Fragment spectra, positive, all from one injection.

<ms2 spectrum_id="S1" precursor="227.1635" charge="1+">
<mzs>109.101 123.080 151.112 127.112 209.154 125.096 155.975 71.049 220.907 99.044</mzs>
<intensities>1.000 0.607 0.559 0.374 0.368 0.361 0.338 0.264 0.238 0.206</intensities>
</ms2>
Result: Likely formula C13H22O3 ([M+H]+, ion C13H23O3+). Estimated probability 0.94. It comes off at 3 s.
Fragment ions: 209.154 = C13H21O2+; 151.112 = C10H15O+; 127.112 = C8H15O+; 109.101 = C8H13+; 99.044 = C5H7O2+; 71.049 = C4H7O+

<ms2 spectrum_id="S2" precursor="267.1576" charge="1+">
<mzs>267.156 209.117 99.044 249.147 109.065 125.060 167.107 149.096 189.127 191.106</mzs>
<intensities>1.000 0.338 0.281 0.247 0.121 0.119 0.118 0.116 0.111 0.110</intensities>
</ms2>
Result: Unknown. It comes off at 3 s.

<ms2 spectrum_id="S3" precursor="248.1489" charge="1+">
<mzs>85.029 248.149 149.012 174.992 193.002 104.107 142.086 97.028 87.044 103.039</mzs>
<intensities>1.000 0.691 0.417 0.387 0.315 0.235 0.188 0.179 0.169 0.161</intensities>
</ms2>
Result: Lipid: CAR 4:0;O (C11H21NO5, [M+H]+). It comes off at 22 s.
Fragment ions: 248.149 = precursor; 142.086 = C7H12NO2+; 104.107 = C5H14NO+; 103.039 = C4H7O3+; 97.028 = C5H5O2+; 87.044 = C4H7O2+; 85.029 = C4H5O2+

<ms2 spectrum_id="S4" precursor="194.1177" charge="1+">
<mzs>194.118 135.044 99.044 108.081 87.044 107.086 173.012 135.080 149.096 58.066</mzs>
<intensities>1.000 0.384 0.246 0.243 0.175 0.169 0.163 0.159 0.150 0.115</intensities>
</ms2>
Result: Ion formula C11H16NO2+; adduct and structure open. Estimated probability 0.99. It comes off at 26 s.
Fragment ions: 194.118 = precursor; 135.044 = C8H7O2+; 108.081 = C7H10N+; 107.086 = C8H11+; 99.044 = C5H7O2+; 87.044 = C4H7O2+; 58.066 = C3H8N+

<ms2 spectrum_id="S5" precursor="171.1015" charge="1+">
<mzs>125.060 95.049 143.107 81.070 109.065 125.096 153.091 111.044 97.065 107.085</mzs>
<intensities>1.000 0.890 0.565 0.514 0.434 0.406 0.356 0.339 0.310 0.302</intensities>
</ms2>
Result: Ion formula C9H15O3+; adduct and structure open. Estimated probability 1.00. It comes off at 29 s.
Fragment ions: 153.091 = C9H13O2+; 143.107 = C8H15O2+; 125.060 = C7H9O2+; 111.044 = C6H7O2+; 109.065 = C7H9O+; 107.085 = C8H11+; 97.065 = C6H9O+; 95.049 = C6H7O+; 81.070 = C6H9+

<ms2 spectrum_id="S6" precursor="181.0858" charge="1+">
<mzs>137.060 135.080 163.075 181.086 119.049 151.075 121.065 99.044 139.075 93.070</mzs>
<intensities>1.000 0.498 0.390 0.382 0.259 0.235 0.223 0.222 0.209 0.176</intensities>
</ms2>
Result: Ion formula C10H13O3+; adduct and structure open. Estimated probability 1.00. It comes off at 37 s.
Fragment ions: 181.086 = precursor; 163.075 = C10H11O2+; 151.075 = C9H11O2+; 139.075 = C8H11O2+; 137.060 = C8H9O2+; 121.065 = C8H9O+; 119.049 = C8H7O+; 99.044 = C5H7O2+; 93.070 = C7H9+

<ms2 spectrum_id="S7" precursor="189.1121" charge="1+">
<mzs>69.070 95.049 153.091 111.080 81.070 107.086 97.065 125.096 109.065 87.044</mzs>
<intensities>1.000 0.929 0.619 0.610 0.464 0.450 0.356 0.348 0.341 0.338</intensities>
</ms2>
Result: Likely formula C9H16O4 ([M+H]+, ion C9H17O4+). Estimated probability 0.93. It comes off at 40 s.
Fragment ions: 153.091 = C9H13O2+; 111.080 = C7H11O+; 109.065 = C7H9O+; 107.086 = C8H11+; 97.065 = C6H9O+; 95.049 = C6H7O+; 87.044 = C4H7O2+; 81.070 = C6H9+; 69.070 = C5H9+

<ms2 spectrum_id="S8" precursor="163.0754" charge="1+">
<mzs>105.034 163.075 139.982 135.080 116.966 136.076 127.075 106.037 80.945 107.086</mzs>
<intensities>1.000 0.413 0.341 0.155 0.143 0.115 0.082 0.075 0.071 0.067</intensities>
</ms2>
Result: Ion formula C10H11O2+; adduct and structure open. Estimated probability 1.00. It comes off at 43 s.
Fragment ions: 163.075 = precursor; 107.086 = C8H11+; 105.034 = C7H5O+
Structure candidates for C10H10O2 [M+H]+, most likely first: Allyl benzoate, C=CCOC(=O)c1ccccc1: 48%; Benzoylacetone, CC(=O)CC(=O)c1ccccc1: 17%; other: 35%

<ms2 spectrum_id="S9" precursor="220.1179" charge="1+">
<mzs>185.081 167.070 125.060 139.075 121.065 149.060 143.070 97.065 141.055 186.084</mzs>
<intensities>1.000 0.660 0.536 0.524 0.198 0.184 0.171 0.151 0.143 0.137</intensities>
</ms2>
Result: Likely formula C9H14O5 ([M+NH4]+, ion C9H18NO5+). Estimated probability 0.96. It comes off at 43 s.
Fragment ions: 185.081 = C9H13O4+; 167.070 = C9H11O3+; 149.060 = C9H9O2+; 143.070 = C7H11O3+; 141.055 = C7H9O3+; 139.075 = C8H11O2+; 125.060 = C7H9O2+; 121.065 = C8H9O+; 97.065 = C6H9O+

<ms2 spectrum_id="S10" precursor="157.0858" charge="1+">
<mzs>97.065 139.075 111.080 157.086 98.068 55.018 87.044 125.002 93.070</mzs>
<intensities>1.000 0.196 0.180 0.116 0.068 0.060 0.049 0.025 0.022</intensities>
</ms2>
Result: Ion formula C8H13O3+; adduct and structure open. Estimated probability 1.00. It comes off at 44 s.
Fragment ions: 157.086 = precursor; 139.075 = C8H11O2+; 111.080 = C7H11O+; 97.065 = C6H9O+; 87.044 = C4H7O2+; 55.018 = C3H3O+

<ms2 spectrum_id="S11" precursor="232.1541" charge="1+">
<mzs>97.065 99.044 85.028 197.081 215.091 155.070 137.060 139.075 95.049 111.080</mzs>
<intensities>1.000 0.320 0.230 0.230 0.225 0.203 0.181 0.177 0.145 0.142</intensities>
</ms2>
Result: Likely formula C11H18O4 ([M+NH4]+, ion C11H22NO4+). Estimated probability 0.94. It comes off at 46 s.
Fragment ions: 155.070 = C8H11O3+; 139.075 = C8H11O2+; 137.060 = C8H9O2+; 111.080 = C7H11O+; 99.044 = C5H7O2+; 97.065 = C6H9O+; 95.049 = C6H7O+; 85.028 = C4H5O2+

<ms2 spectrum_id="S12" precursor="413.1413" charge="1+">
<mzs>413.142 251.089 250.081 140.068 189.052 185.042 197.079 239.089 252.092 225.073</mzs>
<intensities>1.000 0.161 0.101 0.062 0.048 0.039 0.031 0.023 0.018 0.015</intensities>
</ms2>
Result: Likely formula C17H26O10 ([M+Na]+, ion C17H26NaO10+). Estimated probability 0.97. It comes off at 47 s.
Fragment ions: 413.142 = precursor; 251.089 = C11H16NaO5+; 250.081 = C11H15NaO5+•; 239.089 = C10H16NaO5+; 225.073 = C9H14NaO5+; 197.079 = C8H14NaO4+; 189.052 = C9H10NaO3+; 185.042 = C6H10NaO5+
Structure candidates for C17H26O10 [M+Na]+, most likely first: COc1cc(CC(O)CO)cc(OC)c1OC1OC(CO)C(O)C(O)C1O: 48%; other: 52%

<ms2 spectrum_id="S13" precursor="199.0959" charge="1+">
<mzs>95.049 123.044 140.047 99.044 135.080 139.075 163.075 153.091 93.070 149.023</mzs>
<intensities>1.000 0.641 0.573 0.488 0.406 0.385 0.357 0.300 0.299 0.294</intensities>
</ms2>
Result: Ion formula C10H15O4+; adduct and structure open. Estimated probability 0.99. It comes off at 47 s.
Fragment ions: 163.075 = C10H11O2+; 153.091 = C9H13O2+; 140.047 = C7H8O3+•; 139.075 = C8H11O2+; 123.044 = C7H7O2+; 99.044 = C5H7O2+; 95.049 = C6H7O+; 93.070 = C7H9+

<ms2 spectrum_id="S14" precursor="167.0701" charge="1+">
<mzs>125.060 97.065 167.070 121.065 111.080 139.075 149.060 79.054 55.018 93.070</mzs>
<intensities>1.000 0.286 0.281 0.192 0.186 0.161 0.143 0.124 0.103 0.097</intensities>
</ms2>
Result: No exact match. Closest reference: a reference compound, CC1(C)C2CCC1(C(=O)O)C(=O)C2 ([M+H-H2O]+ 165.0910), shifted by +1.9793 (+O -CH2). 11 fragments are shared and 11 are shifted. Ion formula C9H11O3+. The scaffold is a hypothesis. It comes off at 49 s.
Fragment ions: 167.070 = precursor; 149.060 = C9H9O2+; 139.075 = C8H11O2+; 125.060 = C7H9O2+; 121.065 = C8H9O+; 111.080 = C7H11O+; 97.065 = C6H9O+; 93.070 = C7H9+; 79.054 = C6H7+; 55.018 = C3H3O+

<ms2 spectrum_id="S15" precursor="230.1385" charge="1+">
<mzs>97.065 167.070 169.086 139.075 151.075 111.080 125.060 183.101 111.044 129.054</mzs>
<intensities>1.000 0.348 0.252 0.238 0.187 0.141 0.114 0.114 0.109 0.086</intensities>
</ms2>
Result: Likely formula C11H16O4 ([M+NH4]+, ion C11H20NO4+). Estimated probability 0.97. It comes off at 49 s.
Fragment ions: 183.101 = C10H15O3+; 169.086 = C9H13O3+; 167.070 = C9H11O3+; 151.075 = C9H11O2+; 139.075 = C8H11O2+; 129.054 = C6H9O3+; 125.060 = C7H9O2+; 111.080 = C7H11O+; 111.044 = C6H7O2+; 97.065 = C6H9O+

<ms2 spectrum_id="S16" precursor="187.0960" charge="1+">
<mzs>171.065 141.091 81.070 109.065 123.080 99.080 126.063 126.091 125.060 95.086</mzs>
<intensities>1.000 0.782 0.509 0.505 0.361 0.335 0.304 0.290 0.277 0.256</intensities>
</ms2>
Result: Likely formula C9H14O4 ([M+H]+, ion C9H15O4+). Estimated probability 0.91. It comes off at 52 s.
Fragment ions: 171.065 = C8H11O4+; 141.091 = C8H13O2+; 125.060 = C7H9O2+; 109.065 = C7H9O+; 99.080 = C6H11O+; 95.086 = C7H11+; 81.070 = C6H9+

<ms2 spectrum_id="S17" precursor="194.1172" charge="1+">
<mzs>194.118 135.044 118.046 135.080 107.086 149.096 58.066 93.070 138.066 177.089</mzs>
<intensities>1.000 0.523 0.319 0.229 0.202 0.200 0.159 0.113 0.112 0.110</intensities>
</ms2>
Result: Ion formula C11H16NO2+; adduct and structure open. Estimated probability 0.99. It comes off at 55 s.
Fragment ions: 194.118 = precursor; 135.044 = C8H7O2+; 107.086 = C8H11+; 93.070 = C7H9+; 58.066 = C3H8N+

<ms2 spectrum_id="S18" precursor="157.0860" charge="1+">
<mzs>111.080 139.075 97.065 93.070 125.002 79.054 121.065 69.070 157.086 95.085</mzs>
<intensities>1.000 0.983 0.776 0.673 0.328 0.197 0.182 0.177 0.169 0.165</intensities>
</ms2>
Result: Likely formula C8H12O3 ([M+H]+, ion C8H13O3+). Estimated probability 0.87. It comes off at 56 s.
Fragment ions: 157.086 = precursor; 139.075 = C8H11O2+; 121.065 = C8H9O+; 111.080 = C7H11O+; 97.065 = C6H9O+; 95.085 = C7H11+; 93.070 = C7H9+; 79.054 = C6H7+; 69.070 = C5H9+
Structure candidates for C8H12O3 [M+H]+, most likely first: 6-(2-oxopropyl)oxan-2-one, CC(=O)CC1CCCC(=O)O1: 14%; 5-butanoyloxolan-2-one, CCCC(=O)C1CCC(=O)O1: 8%; 3-(3-oxobutyl)oxolan-2-one, CC(=O)CCC1CCOC1=O: 4%; other: 74%

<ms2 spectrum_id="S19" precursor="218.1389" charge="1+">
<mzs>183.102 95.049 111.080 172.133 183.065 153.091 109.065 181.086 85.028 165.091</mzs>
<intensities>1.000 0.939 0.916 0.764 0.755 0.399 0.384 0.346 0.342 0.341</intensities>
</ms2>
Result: Ion formula C10H20NO4+; adduct and structure open. Class: Carboxylic acids and derivatives. Estimated probability 1.00. It comes off at 58 s.
Fragment ions: 183.102 = C10H15O3+; 172.133 = C9H18NO2+; 165.091 = C10H13O2+; 153.091 = C9H13O2+; 111.080 = C7H11O+; 109.065 = C7H9O+; 95.049 = C6H7O+; 85.028 = C4H5O2+

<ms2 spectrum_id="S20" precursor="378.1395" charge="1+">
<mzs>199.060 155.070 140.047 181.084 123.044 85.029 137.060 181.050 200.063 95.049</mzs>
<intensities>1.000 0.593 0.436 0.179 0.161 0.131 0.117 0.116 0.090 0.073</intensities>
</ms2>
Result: Glucosyringic acid, COc1cc(C(=O)O)cc(OC)c1OC1OC(CO)C(O)C(O)C1O or a close isomer (C15H20O10, [M+NH4]+). Class: Tannins. Estimated probability 0.92. It comes off at 59 s.
Fragment ions: 199.060 = C9H11O5+; 181.050 = C9H9O4+; 155.070 = C8H11O3+; 140.047 = C7H8O3+•; 137.060 = C8H9O2+; 123.044 = C7H7O2+; 95.049 = C6H7O+; 85.029 = C4H5O2+
Structure candidates for C15H20O10 [M+NH4]+, most likely first: Glucosyringic acid, COc1cc(C(=O)O)cc(OC)c1OC1OC(CO)C(O)C(O)C1O: 39%; Benzoic acid + 1O, 2MeO, O-Hex, COc1cc(C(=O)OC2OC(CO)C(O)C(O)C2O)cc(OC)c1O: 12%; other: 49%

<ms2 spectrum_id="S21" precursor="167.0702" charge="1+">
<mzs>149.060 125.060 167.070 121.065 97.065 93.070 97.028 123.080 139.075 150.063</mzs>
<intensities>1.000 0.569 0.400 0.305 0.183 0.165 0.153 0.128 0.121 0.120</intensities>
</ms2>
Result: Ion formula C9H11O3+; adduct and structure open. Estimated probability 1.00. It comes off at 59 s.
Fragment ions: 167.070 = precursor; 149.060 = C9H9O2+; 139.075 = C8H11O2+; 125.060 = C7H9O2+; 121.065 = C8H9O+; 97.065 = C6H9O+; 97.028 = C5H5O2+; 93.070 = C7H9+

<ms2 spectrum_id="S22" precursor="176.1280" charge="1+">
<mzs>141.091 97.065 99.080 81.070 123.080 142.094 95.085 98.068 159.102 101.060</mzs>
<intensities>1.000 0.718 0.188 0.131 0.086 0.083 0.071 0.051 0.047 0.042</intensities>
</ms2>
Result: Likely formula C8H14O3 ([M+NH4]+, ion C8H18NO3+). Estimated probability 0.94. It comes off at 60 s.
Fragment ions: 159.102 = C8H15O3+; 141.091 = C8H13O2+; 101.060 = C5H9O2+; 99.080 = C6H11O+; 97.065 = C6H9O+; 95.085 = C7H11+; 81.070 = C6H9+
Structure candidates for C8H14O3 [M+NH4]+, most likely first: 5-ethyl-5-[(1R)-1-hydroxyethyl]oxolan-2-one, CCC1(C(C)O)CCC(=O)O1: 5%; 4-ethyl-5-oxohexanoic acid, CCC(CCC(=O)O)C(C)=O: 5%; 6-(1-hydroxyethyl)-5-methyloxan-2-one, CC(O)C1OC(=O)CCC1C: 4%; other: 86%

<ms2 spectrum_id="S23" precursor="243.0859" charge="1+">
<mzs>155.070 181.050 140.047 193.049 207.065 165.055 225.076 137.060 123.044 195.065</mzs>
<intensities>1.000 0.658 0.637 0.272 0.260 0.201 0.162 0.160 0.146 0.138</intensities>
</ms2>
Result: Ion formula C11H15O6+; adduct and structure open. Class: Organooxygen compounds. Estimated probability 1.00. It comes off at 61 s.
Fragment ions: 225.076 = C11H13O5+; 207.065 = C11H11O4+; 195.065 = C10H11O4+; 193.049 = C10H9O4+; 181.050 = C9H9O4+; 165.055 = C9H9O3+; 155.070 = C8H11O3+; 140.047 = C7H8O3+•; 137.060 = C8H9O2+; 123.044 = C7H7O2+

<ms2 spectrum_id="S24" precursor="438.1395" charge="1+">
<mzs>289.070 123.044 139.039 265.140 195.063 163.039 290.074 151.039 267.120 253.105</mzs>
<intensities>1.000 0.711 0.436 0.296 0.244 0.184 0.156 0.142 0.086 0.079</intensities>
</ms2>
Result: Likely formula C20H20O10 ([M+NH4]+, ion C20H24NO10+). Estimated probability 0.94. It comes off at 67 s.
Fragment ions: 289.070 = C15H13O6+; 163.039 = C9H7O3+; 151.039 = C8H7O3+; 139.039 = C7H7O3+; 123.044 = C7H7O2+

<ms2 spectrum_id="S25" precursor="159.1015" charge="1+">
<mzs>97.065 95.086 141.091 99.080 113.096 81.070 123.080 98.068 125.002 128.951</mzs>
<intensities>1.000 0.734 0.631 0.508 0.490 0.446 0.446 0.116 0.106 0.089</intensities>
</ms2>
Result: Likely formula C8H14O3 ([M+H]+, ion C8H15O3+). Estimated probability 0.92. It comes off at 67 s.
Fragment ions: 141.091 = C8H13O2+; 113.096 = C7H13O+; 99.080 = C6H11O+; 97.065 = C6H9O+; 95.086 = C7H11+; 81.070 = C6H9+

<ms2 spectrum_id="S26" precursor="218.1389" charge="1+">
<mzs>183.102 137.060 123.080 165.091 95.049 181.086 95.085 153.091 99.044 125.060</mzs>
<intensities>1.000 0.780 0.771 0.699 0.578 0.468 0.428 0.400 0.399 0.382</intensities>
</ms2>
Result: Likely formula C10H16O4 ([M+NH4]+, ion C10H20NO4+). Estimated probability 0.96. It comes off at 69 s.
Fragment ions: 183.102 = C10H15O3+; 165.091 = C10H13O2+; 153.091 = C9H13O2+; 137.060 = C8H9O2+; 125.060 = C7H9O2+; 99.044 = C5H7O2+; 95.085 = C7H11+; 95.049 = C6H7O+

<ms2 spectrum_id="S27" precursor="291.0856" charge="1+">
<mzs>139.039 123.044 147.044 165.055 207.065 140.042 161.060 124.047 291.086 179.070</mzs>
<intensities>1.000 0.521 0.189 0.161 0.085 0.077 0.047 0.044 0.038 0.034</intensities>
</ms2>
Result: Putatively epicatechin (C15H14O6, [M+H]+): Oc1cc(O)c2c(c1)OC(c1ccc(O)c(O)c1)C(O)C2 The isomer 3`,4,4`,5,7-Pentahydroxyflavan (Oc1cc(O)c2c(c1)OC(c1ccc(O)c(O)c1)CC2O) fits about as well. (Flavonoids). It comes off at 71 s.
Fragment ions: 291.086 = precursor; 207.065 = C11H11O4+; 179.070 = C10H11O3+; 165.055 = C9H9O3+; 161.060 = C10H9O2+; 147.044 = C9H7O2+; 139.039 = C7H7O3+; 123.044 = C7H7O2+

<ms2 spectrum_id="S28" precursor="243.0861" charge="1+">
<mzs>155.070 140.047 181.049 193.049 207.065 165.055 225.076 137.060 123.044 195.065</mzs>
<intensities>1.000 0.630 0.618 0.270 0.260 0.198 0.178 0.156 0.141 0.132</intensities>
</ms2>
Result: Likely formula C11H14O6 ([M+H]+, ion C11H15O6+). Estimated probability 0.99. It comes off at 71 s.
Fragment ions: 225.076 = C11H13O5+; 207.065 = C11H11O4+; 195.065 = C10H11O4+; 193.049 = C10H9O4+; 181.049 = C9H9O4+; 165.055 = C9H9O3+; 155.070 = C8H11O3+; 140.047 = C7H8O3+•; 137.060 = C8H9O2+; 123.044 = C7H7O2+
Structure candidates for C11H14O6 [M+H]+, most likely first: 2,3-dihydroxy-1-(4-hydroxy-3,5-dimethoxyphenyl)propan-1-one, COc1cc(C(=O)C(O)CO)cc(OC)c1O: 48%; methyl 2-hydroxy-2-(4-hydroxy-3,5-dimethoxyphenyl)acetate, COC(=O)C(O)c1cc(OC)c(O)c(OC)c1: 4%; other: 48%

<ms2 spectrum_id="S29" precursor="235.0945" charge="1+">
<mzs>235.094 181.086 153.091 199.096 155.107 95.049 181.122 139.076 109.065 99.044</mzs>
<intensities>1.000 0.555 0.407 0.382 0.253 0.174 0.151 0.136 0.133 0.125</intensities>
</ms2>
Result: Ion formula C11H16NaO4+; adduct and structure open. This ion alone may not settle the call. Estimated probability 0.92. It comes off at 71 s.
Fragment ions: 235.094 = precursor; 199.096 = C10H15O4+; 181.086 = C10H13O3+; 155.107 = C9H15O2+; 153.091 = C9H13O2+; 139.076 = C8H11O2+; 109.065 = C7H9O+; 99.044 = C5H7O2+; 95.049 = C6H7O+

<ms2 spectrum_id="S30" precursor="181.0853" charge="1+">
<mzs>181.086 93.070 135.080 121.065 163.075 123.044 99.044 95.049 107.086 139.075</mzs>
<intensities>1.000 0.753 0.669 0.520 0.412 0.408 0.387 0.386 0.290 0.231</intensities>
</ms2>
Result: Ion formula C10H13O3+; adduct and structure open. Estimated probability 1.00. It comes off at 73 s.
Fragment ions: 181.086 = precursor; 163.075 = C10H11O2+; 139.075 = C8H11O2+; 123.044 = C7H7O2+; 121.065 = C8H9O+; 107.086 = C8H11+; 99.044 = C5H7O2+; 95.049 = C6H7O+; 93.070 = C7H9+

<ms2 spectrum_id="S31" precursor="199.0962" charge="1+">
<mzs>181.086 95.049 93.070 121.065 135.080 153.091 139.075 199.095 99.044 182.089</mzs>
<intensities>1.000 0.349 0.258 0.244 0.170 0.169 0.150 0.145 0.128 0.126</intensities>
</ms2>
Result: Ion formula C10H15O4+; adduct and structure open. Estimated probability 1.00. It comes off at 76 s.
Fragment ions: 199.095 = precursor; 181.086 = C10H13O3+; 153.091 = C9H13O2+; 139.075 = C8H11O2+; 121.065 = C8H9O+; 99.044 = C5H7O2+; 95.049 = C6H7O+; 93.070 = C7H9+

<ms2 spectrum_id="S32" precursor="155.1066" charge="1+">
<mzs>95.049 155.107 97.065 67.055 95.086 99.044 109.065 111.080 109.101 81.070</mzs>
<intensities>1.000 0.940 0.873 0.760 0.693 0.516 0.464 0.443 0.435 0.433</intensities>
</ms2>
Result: Ion formula C9H15O2+; adduct and structure open. Estimated probability 1.00. It comes off at 77 s.
Fragment ions: 155.107 = precursor; 111.080 = C7H11O+; 109.101 = C8H13+; 109.065 = C7H9O+; 99.044 = C5H7O2+; 97.065 = C6H9O+; 95.086 = C7H11+; 95.049 = C6H7O+; 81.070 = C6H9+; 67.055 = C5H7+

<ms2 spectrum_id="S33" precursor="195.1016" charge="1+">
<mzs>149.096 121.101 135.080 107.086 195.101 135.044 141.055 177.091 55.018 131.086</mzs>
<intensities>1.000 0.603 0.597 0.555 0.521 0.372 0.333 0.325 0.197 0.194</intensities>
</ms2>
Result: Ion formula C11H15O3+; adduct and structure open. Estimated probability 0.92. It comes off at 79 s.
Fragment ions: 195.101 = precursor; 177.091 = C11H13O2+; 141.055 = C7H9O3+; 135.044 = C8H7O2+; 131.086 = C10H11+; 107.086 = C8H11+; 55.018 = C3H3O+

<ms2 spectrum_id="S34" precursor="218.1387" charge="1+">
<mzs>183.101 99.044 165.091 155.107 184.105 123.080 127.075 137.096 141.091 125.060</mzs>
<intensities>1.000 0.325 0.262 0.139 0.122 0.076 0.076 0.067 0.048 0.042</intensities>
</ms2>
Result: Likely formula C10H16O4 ([M+NH4]+, ion C10H20NO4+). Estimated probability 0.99. It comes off at 84 s.
Fragment ions: 183.101 = C10H15O3+; 165.091 = C10H13O2+; 155.107 = C9H15O2+; 141.091 = C8H13O2+; 137.096 = C9H13O+; 127.075 = C7H11O2+; 125.060 = C7H9O2+; 99.044 = C5H7O2+
Structure candidates for C10H16O4 [M+NH4]+, most likely first: 6,9-dioxo-decanoic acid, CC(=O)CCC(=O)CCCCC(=O)O: 18%; other: 82%

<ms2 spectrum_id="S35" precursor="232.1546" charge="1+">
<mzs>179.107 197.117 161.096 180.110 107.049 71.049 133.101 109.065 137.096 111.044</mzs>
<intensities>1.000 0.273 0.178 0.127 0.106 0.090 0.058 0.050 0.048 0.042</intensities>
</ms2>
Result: Level 3: related to the [M+NH4]+ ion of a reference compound, CC(C)(O)C1CC=C(CCO)C(O)C1, with +O -H2 (+13.9793 Da). (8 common, 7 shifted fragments) Ion C11H22NO4+, neutral C11H18O4. The formula is firmer than the structure. It comes off at 87 s.
Fragment ions: 197.117 = C11H17O3+; 179.107 = C11H15O2+; 161.096 = C11H13O+; 137.096 = C9H13O+; 111.044 = C6H7O2+; 109.065 = C7H9O+; 107.049 = C7H7O+

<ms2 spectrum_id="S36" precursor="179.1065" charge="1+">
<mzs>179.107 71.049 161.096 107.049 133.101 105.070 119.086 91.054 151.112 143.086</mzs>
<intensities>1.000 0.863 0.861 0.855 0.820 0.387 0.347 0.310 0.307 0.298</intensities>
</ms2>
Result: Ion formula C11H15O2+; adduct and structure open. Estimated probability 1.00. It comes off at 89 s.
Fragment ions: 179.107 = precursor; 161.096 = C11H13O+; 151.112 = C10H15O+; 143.086 = C11H11+; 119.086 = C9H11+; 107.049 = C7H7O+; 105.070 = C8H9+; 91.054 = C7H7+; 71.049 = C4H7O+

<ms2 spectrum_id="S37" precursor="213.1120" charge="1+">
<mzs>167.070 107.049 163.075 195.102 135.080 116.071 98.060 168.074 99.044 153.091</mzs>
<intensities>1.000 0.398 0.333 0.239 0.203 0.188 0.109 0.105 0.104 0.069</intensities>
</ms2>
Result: Ion formula C11H17O4+; adduct and structure open. Class: Phenols. Estimated probability 1.00. It comes off at 97 s.
Fragment ions: 195.102 = C11H15O3+; 167.070 = C9H11O3+; 163.075 = C10H11O2+; 153.091 = C9H13O2+; 107.049 = C7H7O+; 99.044 = C5H7O2+

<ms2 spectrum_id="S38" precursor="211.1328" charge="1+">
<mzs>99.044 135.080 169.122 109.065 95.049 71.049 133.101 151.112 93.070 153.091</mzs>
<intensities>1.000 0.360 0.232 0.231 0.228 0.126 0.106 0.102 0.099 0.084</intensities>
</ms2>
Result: Ion formula C12H19O3+; adduct and structure open. Estimated probability 1.00. It comes off at 101 s.
Fragment ions: 169.122 = C10H17O2+; 153.091 = C9H13O2+; 151.112 = C10H15O+; 109.065 = C7H9O+; 99.044 = C5H7O2+; 95.049 = C6H7O+; 93.070 = C7H9+; 71.049 = C4H7O+

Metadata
Species: Homo sapiens
Mass spectrometer: Q Exactive
Method: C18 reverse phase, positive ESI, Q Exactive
Time: day 6
Extract: ethanol-water (9:1)
Material: oral cavity swab
